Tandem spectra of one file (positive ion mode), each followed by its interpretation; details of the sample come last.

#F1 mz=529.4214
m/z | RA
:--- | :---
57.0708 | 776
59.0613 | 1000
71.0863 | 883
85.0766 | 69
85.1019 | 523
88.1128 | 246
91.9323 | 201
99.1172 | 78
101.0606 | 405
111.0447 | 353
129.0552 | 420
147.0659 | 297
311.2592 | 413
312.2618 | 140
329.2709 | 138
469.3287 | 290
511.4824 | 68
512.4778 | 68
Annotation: The ion is C29H57N2O6+. Another ion of the same compound would help confirm this. tR 9.3 min.
Peak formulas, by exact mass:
- m/z 329.2709 C19H37O4+
- m/z 311.2592 C19H35O3+
- m/z 147.0659 C6H11O4+
- m/z 129.0552 C6H9O3+
- m/z 111.0447 C6H7O2+
- m/z 101.0606 C5H9O2+
- m/z 99.1172 C7H15+
- m/z 88.1128 C5H14N+
- m/z 85.1019 C6H13+
- m/z 85.0766 C4H9N2+
- m/z 71.0863 C5H11+
- m/z 59.0613 C2H7N2+
- m/z 57.0708 C4H9+

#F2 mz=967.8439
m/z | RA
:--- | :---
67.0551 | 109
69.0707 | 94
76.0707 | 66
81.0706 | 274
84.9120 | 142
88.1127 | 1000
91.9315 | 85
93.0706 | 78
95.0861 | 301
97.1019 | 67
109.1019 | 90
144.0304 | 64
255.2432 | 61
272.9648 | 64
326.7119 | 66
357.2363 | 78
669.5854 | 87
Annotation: The ion is C61H111N2O6+. Another ion of the same compound would help confirm this. tR 16.7 min.
Peak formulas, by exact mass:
- m/z 357.2363 C25H29N2+
- m/z 255.2432 C15H31N2O+
- m/z 144.0304 C5H6NO4+
- m/z 109.1019 C8H13+
- m/z 97.1019 C7H13+
- m/z 95.0861 C7H11+
- m/z 93.0706 C7H9+
- m/z 88.1127 C5H14N+
- m/z 81.0706 C6H9+
- m/z 69.0707 C5H9+
- m/z 67.0551 C5H7+

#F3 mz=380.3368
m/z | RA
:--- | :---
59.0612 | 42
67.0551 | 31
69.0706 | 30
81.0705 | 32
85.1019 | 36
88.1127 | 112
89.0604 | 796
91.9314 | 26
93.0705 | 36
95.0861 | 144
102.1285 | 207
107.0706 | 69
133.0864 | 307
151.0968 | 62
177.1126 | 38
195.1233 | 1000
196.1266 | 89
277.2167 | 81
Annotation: The ion is C20H46NO5+. tR 4.0 min.
Peak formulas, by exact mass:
- m/z 195.1233 C8H19O5+
- m/z 151.0968 C6H15O4+
- m/z 107.0706 C4H11O3+
- m/z 95.0861 C7H11+

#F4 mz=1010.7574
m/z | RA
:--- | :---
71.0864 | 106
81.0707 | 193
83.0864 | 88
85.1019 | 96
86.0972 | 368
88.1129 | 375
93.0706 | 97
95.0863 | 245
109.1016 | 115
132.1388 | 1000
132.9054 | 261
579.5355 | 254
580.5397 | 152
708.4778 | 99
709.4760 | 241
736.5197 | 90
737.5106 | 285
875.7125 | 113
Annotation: The ion is C63H105KNO6+. Another ion of the same compound would help confirm this. tR 15.9 min.
Peak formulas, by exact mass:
- m/z 737.5106 C44H74KO6+
- m/z 709.4760 C41H68KNO6+•
- m/z 708.4778 C45H67KNO3+
- m/z 579.5355 C37H71O4+
- m/z 132.1388 C7H18NO+
- m/z 109.1016 C8H13+
- m/z 95.0863 C7H11+
- m/z 93.0706 C7H9+
- m/z 88.1129 C5H14N+
- m/z 86.0972 C5H12N+
- m/z 85.1019 C6H13+
- m/z 83.0864 C6H11+
- m/z 81.0707 C6H9+
- m/z 71.0864 C5H11+

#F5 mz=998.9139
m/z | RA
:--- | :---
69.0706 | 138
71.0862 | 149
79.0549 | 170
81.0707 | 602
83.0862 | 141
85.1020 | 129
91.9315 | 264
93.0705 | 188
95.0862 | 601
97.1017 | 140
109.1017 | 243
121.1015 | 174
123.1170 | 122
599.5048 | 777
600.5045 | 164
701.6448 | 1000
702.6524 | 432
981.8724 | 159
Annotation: Level 3: TG 61:4 | C64H116O6 | [M+NH4]+. tR 17.5 min.
Peak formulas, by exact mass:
- m/z 702.6524 C46H86O4+•
- m/z 701.6448 C46H85O4+
- m/z 600.5045 C38H66NO4+
- m/z 599.5048 C39H67O4+
- m/z 123.1170 C9H15+
- m/z 121.1015 C9H13+
- m/z 109.1017 C8H13+
- m/z 97.1017 C7H13+
- m/z 95.0862 C7H11+
- m/z 93.0705 C7H9+
- m/z 85.1020 C6H13+
- m/z 83.0862 C6H11+
- m/z 81.0707 C6H9+
- m/z 79.0549 C6H7+
- m/z 71.0862 C5H11+
- m/z 69.0706 C5H9+

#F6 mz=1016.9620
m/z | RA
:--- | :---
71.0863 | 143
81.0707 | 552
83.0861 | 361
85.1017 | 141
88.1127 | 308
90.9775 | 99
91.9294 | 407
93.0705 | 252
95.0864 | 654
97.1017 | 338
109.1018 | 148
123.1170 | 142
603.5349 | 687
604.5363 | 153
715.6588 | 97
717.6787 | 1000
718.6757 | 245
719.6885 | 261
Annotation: The ion is C65H126NO6+. Likely class: Glycerolipids. tR 18.1 min.
Peak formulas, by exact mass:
- m/z 718.6757 C46H88NO4+
- m/z 717.6787 C47H89O4+
- m/z 715.6588 C47H87O4+
- m/z 603.5349 C39H71O4+
- m/z 123.1170 C9H15+
- m/z 109.1018 C8H13+
- m/z 97.1017 C7H13+
- m/z 95.0864 C7H11+
- m/z 93.0705 C7H9+
- m/z 85.1017 C6H13+
- m/z 83.0861 C6H11+
- m/z 81.0707 C6H9+
- m/z 71.0863 C5H11+

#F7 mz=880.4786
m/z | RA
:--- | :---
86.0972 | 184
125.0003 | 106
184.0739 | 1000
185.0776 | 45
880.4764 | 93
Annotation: Unknown. tR 8.4 min.

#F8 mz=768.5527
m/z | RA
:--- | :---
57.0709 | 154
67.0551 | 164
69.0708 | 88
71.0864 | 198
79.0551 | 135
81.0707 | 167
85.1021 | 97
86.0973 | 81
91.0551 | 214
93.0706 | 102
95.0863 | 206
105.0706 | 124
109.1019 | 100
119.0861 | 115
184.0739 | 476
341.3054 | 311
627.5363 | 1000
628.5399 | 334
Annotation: The ion is C43H79NO8P+. Likely class: Glycerophospholipids. tR 13.0 min.
Peak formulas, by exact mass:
- m/z 627.5363 C41H71O4+
- m/z 341.3054 C21H41O3+
- m/z 184.0739 C5H15NO4P+
- m/z 119.0861 C9H11+
- m/z 109.1019 C8H13+
- m/z 105.0706 C8H9+
- m/z 95.0863 C7H11+
- m/z 93.0706 C7H9+
- m/z 91.0551 C7H7+
- m/z 86.0973 C5H12N+
- m/z 85.1021 C6H13+
- m/z 81.0707 C6H9+
- m/z 79.0551 C6H7+
- m/z 71.0864 C5H11+
- m/z 69.0708 C5H9+
- m/z 67.0551 C5H7+
- m/z 57.0709 C4H9+

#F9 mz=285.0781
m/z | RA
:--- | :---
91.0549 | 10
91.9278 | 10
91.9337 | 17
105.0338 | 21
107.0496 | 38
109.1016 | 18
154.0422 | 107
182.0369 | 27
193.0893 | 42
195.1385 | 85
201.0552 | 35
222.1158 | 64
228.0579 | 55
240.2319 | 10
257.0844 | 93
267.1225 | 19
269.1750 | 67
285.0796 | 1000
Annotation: Ion C16H14ClN2O+, likely [M+H]+ of C16H13ClN2O; structure open. Likely class: Benzodiazepines. tR 2.2 min.
Peak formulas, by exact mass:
- m/z 285.0796 precursor
- m/z 257.0844 C15H14ClN2+ (loss of CO)
- m/z 228.0579 C14H11ClN+ (loss of C2H3NO)
- m/z 222.1158 C15H14N2+•
- m/z 193.0893 C14H11N+•
- m/z 182.0369 C9H9ClNO+
- m/z 154.0422 C8H9ClN+
- m/z 107.0496 C7H7O+
- m/z 105.0338 C7H5O+
- m/z 91.0549 C7H7+

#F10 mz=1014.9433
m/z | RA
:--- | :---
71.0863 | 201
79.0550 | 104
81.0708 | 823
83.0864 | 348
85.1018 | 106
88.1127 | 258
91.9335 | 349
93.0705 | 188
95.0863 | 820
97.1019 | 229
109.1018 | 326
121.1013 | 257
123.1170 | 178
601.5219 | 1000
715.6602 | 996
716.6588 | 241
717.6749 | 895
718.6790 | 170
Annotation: The ion is C65H124NO6+. Likely class: Glycerolipids. tR 17.9 min.
Peak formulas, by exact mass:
- m/z 717.6749 C47H89O4+
- m/z 716.6588 C46H86NO4+
- m/z 715.6602 C47H87O4+
- m/z 601.5219 C39H69O4+
- m/z 123.1170 C9H15+
- m/z 121.1013 C9H13+
- m/z 109.1018 C8H13+
- m/z 97.1019 C7H13+
- m/z 95.0863 C7H11+
- m/z 93.0705 C7H9+
- m/z 85.1018 C6H13+
- m/z 83.0864 C6H11+
- m/z 81.0708 C6H9+
- m/z 79.0550 C6H7+
- m/z 71.0863 C5H11+

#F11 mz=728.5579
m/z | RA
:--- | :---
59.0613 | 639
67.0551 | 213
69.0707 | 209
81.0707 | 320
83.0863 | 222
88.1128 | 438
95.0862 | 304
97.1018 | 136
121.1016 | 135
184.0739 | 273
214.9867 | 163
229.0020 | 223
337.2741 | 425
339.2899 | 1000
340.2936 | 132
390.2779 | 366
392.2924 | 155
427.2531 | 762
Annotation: Ion C41H79NO7P+, likely [M+H]+ of C41H78NO7P; structure open. Likely class: Glycerophospholipids. tR 13.4 min.
Peak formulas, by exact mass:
- m/z 427.2531 C22H38NO5P+•
- m/z 392.2924 C20H43NO4P+
- m/z 390.2779 C20H41NO4P+
- m/z 339.2899 C21H39O3+
- m/z 337.2741 C21H37O3+
- m/z 184.0739 C5H15NO4P+
- m/z 121.1016 C9H13+
- m/z 97.1018 C7H13+
- m/z 95.0862 C7H11+
- m/z 88.1128 C5H14N+
- m/z 83.0863 C6H11+
- m/z 81.0707 C6H9+
- m/z 69.0707 C5H9+
- m/z 67.0551 C5H7+

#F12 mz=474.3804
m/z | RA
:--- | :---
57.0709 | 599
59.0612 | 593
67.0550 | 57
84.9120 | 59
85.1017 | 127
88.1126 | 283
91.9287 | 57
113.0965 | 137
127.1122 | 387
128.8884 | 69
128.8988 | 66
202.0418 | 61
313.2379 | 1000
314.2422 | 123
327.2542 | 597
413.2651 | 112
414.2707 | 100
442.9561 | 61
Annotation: The ion is C26H52NO6+. Likely class: Glycerolipids. tR 7.8 min.
Peak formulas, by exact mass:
- m/z 327.2542 C19H35O4+
- m/z 313.2379 C18H33O4+
- m/z 127.1122 C8H15O+
- m/z 113.0965 C7H13O+
- m/z 85.1017 C6H13+
- m/z 67.0550 C5H7+
- m/z 57.0709 C4H9+

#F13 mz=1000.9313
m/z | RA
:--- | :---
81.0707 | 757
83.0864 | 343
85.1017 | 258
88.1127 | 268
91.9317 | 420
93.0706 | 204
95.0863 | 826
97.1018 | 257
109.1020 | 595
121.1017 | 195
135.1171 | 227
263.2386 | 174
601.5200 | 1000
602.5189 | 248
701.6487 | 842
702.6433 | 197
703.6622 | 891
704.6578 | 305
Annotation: The ion is C64H122NO6+. Likely class: Glycerolipids. tR 17.8 min.
Peak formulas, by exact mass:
- m/z 704.6578 C45H86NO4+
- m/z 703.6622 C46H87O4+
- m/z 702.6433 C45H84NO4+
- m/z 701.6487 C46H85O4+
- m/z 602.5189 C38H68NO4+
- m/z 601.5200 C39H69O4+
- m/z 263.2386 C18H31O+
- m/z 135.1171 C10H15+
- m/z 121.1017 C9H13+
- m/z 109.1020 C8H13+
- m/z 97.1018 C7H13+
- m/z 95.0863 C7H11+
- m/z 93.0706 C7H9+
- m/z 85.1017 C6H13+
- m/z 83.0864 C6H11+
- m/z 81.0707 C6H9+

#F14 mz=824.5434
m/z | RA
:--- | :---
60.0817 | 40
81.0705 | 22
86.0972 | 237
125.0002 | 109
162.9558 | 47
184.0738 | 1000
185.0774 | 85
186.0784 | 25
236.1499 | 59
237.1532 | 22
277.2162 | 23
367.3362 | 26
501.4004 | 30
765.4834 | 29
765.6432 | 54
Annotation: The ion is C43H80NNaO10P+. Another ion of the same compound would help confirm this. tR 13.1 min.
Peak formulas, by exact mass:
- m/z 236.1499 C10H22NO5+
- m/z 86.0972 C5H12N+

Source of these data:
Sample origin: Homo sapiens
Mass spectrometer: Q-Exactive
Preparation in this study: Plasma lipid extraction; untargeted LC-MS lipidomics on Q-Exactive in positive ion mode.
Method: positive mode LC-MS, Q-Exactive
Material: plasma
Clinical group: early-stage lung cancer
Dataset: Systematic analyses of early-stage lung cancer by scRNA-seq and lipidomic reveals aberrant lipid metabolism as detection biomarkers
